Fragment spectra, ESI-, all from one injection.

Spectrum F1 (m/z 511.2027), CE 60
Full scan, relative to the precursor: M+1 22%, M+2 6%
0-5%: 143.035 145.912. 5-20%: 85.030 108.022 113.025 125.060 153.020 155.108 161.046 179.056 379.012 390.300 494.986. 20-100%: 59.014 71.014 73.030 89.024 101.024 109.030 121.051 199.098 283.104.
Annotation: Ion formula probably C21H35O14-. Estimated probability 0.60. tR 4.3 min.
Peak assignments: 283.104 C10H19O9-; 199.098 C10H15O4-; 179.056 C6H11O6-; 161.046 C6H9O5-; 155.108 C9H15O2-; 153.020 C7H5O4-; 143.035 C6H7O4-; 125.060 C7H9O2-; 121.051 C4H9O4-; 113.025 C5H5O3-; 109.030 C6H5O2-; 101.024 C4H5O3-; 89.024 C3H5O3-; 85.030 C4H5O2-; 73.030 C3H5O2-; 71.014 C3H3O2-; 59.014 C2H3O2-

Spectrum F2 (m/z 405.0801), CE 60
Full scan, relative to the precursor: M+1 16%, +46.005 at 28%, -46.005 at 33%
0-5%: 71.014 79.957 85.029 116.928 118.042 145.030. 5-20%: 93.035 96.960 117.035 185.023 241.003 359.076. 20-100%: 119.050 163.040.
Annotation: The ion is C17H18NaO10-. Likely class: Organooxygen compounds. Another ion of the same compound would help confirm this. Estimated probability 0.96. tR 4.1 min.
Peak assignments: 359.076 C16H16NaO8-; 185.023 C9H6NaO3-; 163.040 C9H7O3-; 119.050 C8H7O-; 117.035 C8H5O-; 93.035 C6H5O-

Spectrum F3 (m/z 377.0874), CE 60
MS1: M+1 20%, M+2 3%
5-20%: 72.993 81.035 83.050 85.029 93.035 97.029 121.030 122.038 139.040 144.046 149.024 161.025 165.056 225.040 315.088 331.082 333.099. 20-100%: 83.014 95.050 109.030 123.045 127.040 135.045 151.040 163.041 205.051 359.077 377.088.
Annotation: The ion is C18H17O9-. Estimated probability 1.00. tR 4.3 min.
Peak assignments: 377.088 C18H17O9- precursor; 359.077 C18H15O8-; 333.099 C17H17O7-; 331.082 C17H15O7-; 315.088 C17H15O6-; 225.040 C10H9O6-; 205.051 C11H9O4-; 165.056 C9H9O3-; 163.041 C9H7O3-; 161.025 C9H5O3-; 151.040 C8H7O3-; 149.024 C8H5O3-; 139.040 C7H7O3-; 135.045 C8H7O2-; 127.040 C6H7O3-; 123.045 C7H7O2-; 122.038 C7H6O2-•; 121.030 C7H5O2-; 109.030 C6H5O2-; 97.029 C5H5O2-; 95.050 C6H7O-; 93.035 C6H5O-; 85.029 C4H5O2-; 83.050 C5H7O-; 83.014 C4H3O2-; 81.035 C5H5O-; 72.993 C2HO3-

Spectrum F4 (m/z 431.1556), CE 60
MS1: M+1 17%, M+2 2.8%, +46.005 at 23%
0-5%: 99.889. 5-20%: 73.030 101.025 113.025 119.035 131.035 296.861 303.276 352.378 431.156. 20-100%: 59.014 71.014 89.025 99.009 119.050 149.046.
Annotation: C19H28O11, seen as [M-H]-. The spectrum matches osmanthuside H, OC1(CO)COC(OCC2OC(OCCc3ccc(O)cc3)C(O)C(O)C2O)C1O (MSI level 2). The isomer Darendoside A (OCC1OC(OCCc2ccc(O)cc2)C(OC2OCC(O)(CO)C2O)C(O)C1O) fits about as well. Compound class: Organic oxygen compounds > Organooxygen compounds. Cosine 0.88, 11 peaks. tR 4.3 min.
Peak assignments: 431.156 C19H27O11- precursor; 149.046 C5H9O5-; 131.035 C5H7O4-; 119.050 C8H7O-; 119.035 C4H7O4-; 113.025 C5H5O3-; 101.025 C4H5O3-; 99.009 C4H3O3-; 89.025 C3H5O3-; 73.030 C3H5O2-; 71.014 C3H3O2-; 59.014 C2H3O2-

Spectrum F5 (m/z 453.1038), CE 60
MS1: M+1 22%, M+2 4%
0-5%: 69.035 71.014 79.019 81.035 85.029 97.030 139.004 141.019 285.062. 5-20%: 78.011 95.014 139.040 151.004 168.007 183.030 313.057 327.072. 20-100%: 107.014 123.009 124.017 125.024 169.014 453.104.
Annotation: The ion is C20H21O12-. Likely class: Organooxygen compounds. Estimated probability 1.00. tR 4.3 min.
Peak assignments: 453.104 C20H21O12- precursor; 327.072 C14H15O9-; 313.057 C13H13O9-; 285.062 C12H13O8-; 183.030 C8H7O5-; 169.014 C7H5O5-; 139.040 C7H7O3-; 125.024 C6H5O3-; 124.017 C6H4O3-•; 95.014 C5H3O2-; 71.014 C3H3O2-

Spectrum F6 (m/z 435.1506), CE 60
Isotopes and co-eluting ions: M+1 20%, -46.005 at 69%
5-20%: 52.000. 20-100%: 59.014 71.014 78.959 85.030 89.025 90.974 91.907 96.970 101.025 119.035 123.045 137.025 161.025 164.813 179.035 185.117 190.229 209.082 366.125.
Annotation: The ion is C18H27O12-. Estimated probability 0.96. tR 4.2 min.
Peak assignments: 209.082 C11H13O4-; 179.035 C9H7O4-; 161.025 C9H5O3-; 137.025 C7H5O3-; 123.045 C7H7O2-; 119.035 C4H7O4-; 101.025 C4H5O3-; 89.025 C3H5O3-; 85.030 C4H5O2-; 71.014 C3H3O2-; 59.014 C2H3O2-

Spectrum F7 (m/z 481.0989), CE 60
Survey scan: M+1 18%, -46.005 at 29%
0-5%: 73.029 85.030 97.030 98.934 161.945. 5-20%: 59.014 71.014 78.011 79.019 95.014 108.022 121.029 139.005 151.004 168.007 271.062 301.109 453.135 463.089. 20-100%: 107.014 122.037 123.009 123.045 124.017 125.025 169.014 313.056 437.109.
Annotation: The ion is C21H21O13-. Likely class: Organooxygen compounds. Estimated probability 0.98. tR 4.1 min.
Peak assignments: 463.089 C21H19O12-; 437.109 C20H21O11-; 313.056 C13H13O9-; 301.109 C17H17O5-; 169.014 C7H5O5-; 125.025 C6H5O3-; 124.017 C6H4O3-•; 123.045 C7H7O2-; 122.037 C7H6O2-•; 121.029 C7H5O2-; 97.030 C5H5O2-; 95.014 C5H3O2-; 85.030 C4H5O2-; 79.019 C5H3O-; 73.029 C3H5O2-; 71.014 C3H3O2-; 59.014 C2H3O2-

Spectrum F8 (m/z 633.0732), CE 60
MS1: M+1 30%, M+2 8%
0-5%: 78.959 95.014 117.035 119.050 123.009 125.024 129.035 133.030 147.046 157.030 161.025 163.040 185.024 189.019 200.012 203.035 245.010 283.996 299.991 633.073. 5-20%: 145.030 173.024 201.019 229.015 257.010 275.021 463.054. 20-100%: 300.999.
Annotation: Ion C27H21O18-, likely [M-H]- of C27H22O18; structure open. Likely class: Tannins. Estimated probability 0.96. tR 4.1 min.
Peak assignments: 633.073 C27H21O18- precursor; 275.021 C13H7O7-; 163.040 C9H7O3-; 145.030 C9H5O2-

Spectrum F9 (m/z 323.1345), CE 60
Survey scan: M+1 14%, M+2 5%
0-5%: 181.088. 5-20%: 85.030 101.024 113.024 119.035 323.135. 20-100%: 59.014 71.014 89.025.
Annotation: The ion is C13H23O9-. Estimated probability 1.00. tR 4.2 min.
Peak assignments: 323.135 C13H23O9- precursor; 119.035 C4H7O4-; 113.024 C5H5O3-; 101.024 C4H5O3-; 89.025 C3H5O3-; 85.030 C4H5O2-; 71.014 C3H3O2-; 59.014 C2H3O2-

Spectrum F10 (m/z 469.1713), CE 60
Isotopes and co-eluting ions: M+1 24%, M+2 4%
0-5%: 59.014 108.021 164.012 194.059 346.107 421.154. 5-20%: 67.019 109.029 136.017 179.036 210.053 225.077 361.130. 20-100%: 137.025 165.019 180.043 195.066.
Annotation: Ion C22H29O11-, likely [M-H]- of C22H30O11; structure open. Estimated probability 0.91. tR 4.3 min.
Peak assignments: 361.130 C19H21O7-; 225.077 C11H13O5-; 195.066 C10H11O4-; 180.043 C9H8O4-•; 179.036 C9H7O4-; 165.019 C8H5O4-; 137.025 C7H5O3-; 109.029 C6H5O2-; 67.019 C4H3O-
Structure candidates for C22H30O11 [M-H]-, most likely first: COc1cc(C(O)C(CO)Oc2c(OC)cc(C(O)C(O)CO)cc2OC)cc(OC)c1O (in silico) 0.19; none of these 0.81

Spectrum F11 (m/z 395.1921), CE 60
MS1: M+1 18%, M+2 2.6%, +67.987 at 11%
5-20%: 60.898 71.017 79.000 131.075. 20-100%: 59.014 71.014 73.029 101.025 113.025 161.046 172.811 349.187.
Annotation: The ion is C17H31O10-. Estimated probability 1.00. tR 4.2 min.
Peak assignments: 349.187 C16H29O8-; 161.046 C6H9O5-; 113.025 C5H5O3-; 101.025 C4H5O3-; 73.029 C3H5O2-; 71.014 C3H3O2-; 59.014 C2H3O2-

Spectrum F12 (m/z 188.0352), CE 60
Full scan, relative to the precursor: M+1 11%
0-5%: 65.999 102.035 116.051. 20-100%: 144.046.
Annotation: Ion C10H6NO3-, likely [M-H]- of C10H7NO3; structure open. Estimated probability 0.99. tR 4.3 min.
Peak assignments: 144.046 C9H6NO-
Structure candidates for C10H7NO3 [M-H]-, most likely first: Kynurenic acid, O=C(O)c1cc(=O)c2ccccc2[nH]1 0.32; 5-phenyl-1,2-oxazole-4-carboxylic acid, O=C(O)c1cnoc1-c1ccccc1 0.14; 5-phenyl-1,2-oxazole-3-carboxylic acid, O=C(O)c1cc(-c2ccccc2)on1 0.05; none of these 0.49

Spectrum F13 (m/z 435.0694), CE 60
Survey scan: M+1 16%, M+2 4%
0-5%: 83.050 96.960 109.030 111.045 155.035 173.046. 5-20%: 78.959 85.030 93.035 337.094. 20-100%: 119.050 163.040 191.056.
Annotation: Formula only (level 4): C16H21O12P, [M-H]-. tR 4.1 min.
Peak assignments: 337.094 C16H17O8-; 191.056 C7H11O6-; 173.046 C7H9O5-; 163.040 C9H7O3-; 119.050 C8H7O-; 93.035 C6H5O-; 85.030 C4H5O2-; 78.959 O3P-

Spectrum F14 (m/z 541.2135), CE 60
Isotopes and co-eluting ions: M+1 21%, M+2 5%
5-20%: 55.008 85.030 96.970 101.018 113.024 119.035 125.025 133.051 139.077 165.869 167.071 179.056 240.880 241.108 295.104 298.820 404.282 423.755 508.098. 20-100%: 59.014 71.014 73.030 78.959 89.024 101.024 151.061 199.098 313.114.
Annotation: Ion formula probably C22H37O15-. Estimated probability 0.83. tR 4.2 min.
Peak assignments: 313.114 C11H21O10-; 295.104 C11H19O9-; 241.108 C12H17O5-; 199.098 C10H15O4-; 179.056 C6H11O6-; 167.071 C9H11O3-; 151.061 C5H11O5-; 139.077 C8H11O2-; 133.051 C5H9O4-; 125.025 C6H5O3-; 119.035 C4H7O4-; 113.024 C5H5O3-; 101.024 C4H5O3-; 89.024 C3H5O3-; 85.030 C4H5O2-; 73.030 C3H5O2-; 71.014 C3H3O2-; 59.014 C2H3O2-

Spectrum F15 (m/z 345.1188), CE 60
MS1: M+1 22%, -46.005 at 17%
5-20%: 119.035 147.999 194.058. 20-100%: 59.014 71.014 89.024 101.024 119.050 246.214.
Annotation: The ion is C15H21O9-. Likely class: Organooxygen compounds. Estimated probability 1.00. tR 4.1 min.
Peak assignments: 194.058 C10H10O4-•; 119.050 C8H7O-; 119.035 C4H7O4-; 101.024 C4H5O3-; 89.024 C3H5O3-; 71.014 C3H3O2-; 59.014 C2H3O2-

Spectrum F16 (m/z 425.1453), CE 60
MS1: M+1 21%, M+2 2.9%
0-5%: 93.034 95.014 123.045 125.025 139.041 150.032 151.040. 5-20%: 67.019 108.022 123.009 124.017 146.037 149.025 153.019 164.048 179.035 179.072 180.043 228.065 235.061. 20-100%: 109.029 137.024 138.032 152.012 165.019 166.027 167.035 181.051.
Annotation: The ion is C20H25O10-. Estimated probability 0.99. tR 4.1 min.
Peak assignments: 235.061 C12H11O5-; 181.051 C9H9O4-; 179.072 C10H11O3-; 179.035 C9H7O4-; 167.035 C8H7O4-; 166.027 C8H6O4-•; 165.019 C8H5O4-; 153.019 C7H5O4-; 152.012 C7H4O4-•; 149.025 C8H5O3-; 139.041 C7H7O3-; 138.032 C7H6O3-•; 137.024 C7H5O3-; 125.025 C6H5O3-; 109.029 C6H5O2-; 67.019 C4H3O-

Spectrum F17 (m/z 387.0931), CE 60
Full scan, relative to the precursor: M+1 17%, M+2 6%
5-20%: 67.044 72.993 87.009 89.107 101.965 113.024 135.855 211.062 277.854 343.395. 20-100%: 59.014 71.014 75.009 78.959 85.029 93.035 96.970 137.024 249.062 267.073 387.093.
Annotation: The ion is C16H19O11-. Estimated probability 1.00. tR 4.2 min.
Peak assignments: 387.093 C16H19O11- precursor; 267.073 C9H15O9-; 249.062 C9H13O8-; 211.062 C10H11O5-; 137.024 C7H5O3-; 113.024 C5H5O3-; 93.035 C6H5O-; 87.009 C3H3O3-; 85.029 C4H5O2-; 75.009 C2H3O3-; 72.993 C2HO3-; 71.014 C3H3O2-; 59.014 C2H3O2-

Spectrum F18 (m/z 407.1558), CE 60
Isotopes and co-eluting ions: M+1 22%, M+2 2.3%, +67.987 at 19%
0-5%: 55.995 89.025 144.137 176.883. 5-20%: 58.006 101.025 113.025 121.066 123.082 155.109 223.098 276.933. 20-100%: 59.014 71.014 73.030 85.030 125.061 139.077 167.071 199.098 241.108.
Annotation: Ion formula probably C17H27O11-. Estimated probability 0.79. tR 4.2 min.
Peak assignments: 241.108 C12H17O5-; 223.098 C12H15O4-; 199.098 C10H15O4-; 167.071 C9H11O3-; 155.109 C9H15O2-; 139.077 C8H11O2-; 125.061 C7H9O2-; 123.082 C8H11O-; 121.066 C8H9O-; 113.025 C5H5O3-; 101.025 C4H5O3-; 89.025 C3H5O3-; 85.030 C4H5O2-; 73.030 C3H5O2-; 71.014 C3H3O2-; 59.014 C2H3O2-

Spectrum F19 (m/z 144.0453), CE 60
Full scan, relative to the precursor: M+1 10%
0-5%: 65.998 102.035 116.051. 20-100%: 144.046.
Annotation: Ion C9H6NO-, likely [M-H]- of C9H7NO; structure open. Estimated probability 0.99. tR 4.3 min.
Peak assignments: 144.046 C9H6NO- precursor; 116.051 C8H6N-; 102.035 C7H4N-; 65.998 C3NO-
Structure candidates for C9H7NO [M-H]-, most likely first: Benzoylacetonitrile, N#CCC(=O)c1ccccc1 0.29; 4-Hydroxyquinoline, Oc1ccnc2ccccc12 0.10; none of these 0.61

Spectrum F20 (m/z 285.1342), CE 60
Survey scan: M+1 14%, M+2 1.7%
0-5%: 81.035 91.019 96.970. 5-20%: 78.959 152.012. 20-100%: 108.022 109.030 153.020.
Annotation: The ion is C14H21O6-. Estimated probability 0.97. tR 4.3 min.
Peak assignments: 153.020 C7H5O4-; 109.030 C6H5O2-; 108.022 C6H4O2-•

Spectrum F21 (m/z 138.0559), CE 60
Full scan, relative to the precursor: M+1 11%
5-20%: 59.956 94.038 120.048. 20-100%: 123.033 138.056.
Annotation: Ion C7H8NO2-, likely [M-H]- of C7H9NO2; structure open. Estimated probability 0.91. tR 4.2 min.
Peak assignments: 138.056 C7H8NO2- precursor; 123.033 C6H5NO2-•

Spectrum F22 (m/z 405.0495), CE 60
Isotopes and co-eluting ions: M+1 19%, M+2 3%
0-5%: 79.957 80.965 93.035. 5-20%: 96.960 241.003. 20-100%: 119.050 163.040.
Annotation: Ion C15H17O11S-, likely [M-H]- of C15H18O11S; structure open. Estimated probability 0.99. tR 4.1 min.
Peak assignments: 241.003 C6H9O8S-; 163.040 C9H7O3-; 119.050 C8H7O-; 96.960 HO4S-
Structure candidates for C15H18O11S [M-H]-, most likely first: O=C(O)C=Cc1ccc(OC2OC(CO)C(O)C(O)C2OS(=O)(=O)O)cc1 (in silico) 0.06; O=C(O)C=Cc1ccccc1OC1OC(CO)C(O)C(O)C1OS(=O)(=O)O (in silico) 0.06; O=C(C=Cc1ccc(O)cc1)OC1OC(CO)C(O)C(O)C1OS(=O)(=O)O 0.05; none of these 0.83

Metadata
Organism or sample type: Quercus ilex
MS platform: Thermo Q Exactive Orbitrap
Method: negative mode
Treatment: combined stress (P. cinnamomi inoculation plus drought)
Material: leaf
Time: day 12
Sample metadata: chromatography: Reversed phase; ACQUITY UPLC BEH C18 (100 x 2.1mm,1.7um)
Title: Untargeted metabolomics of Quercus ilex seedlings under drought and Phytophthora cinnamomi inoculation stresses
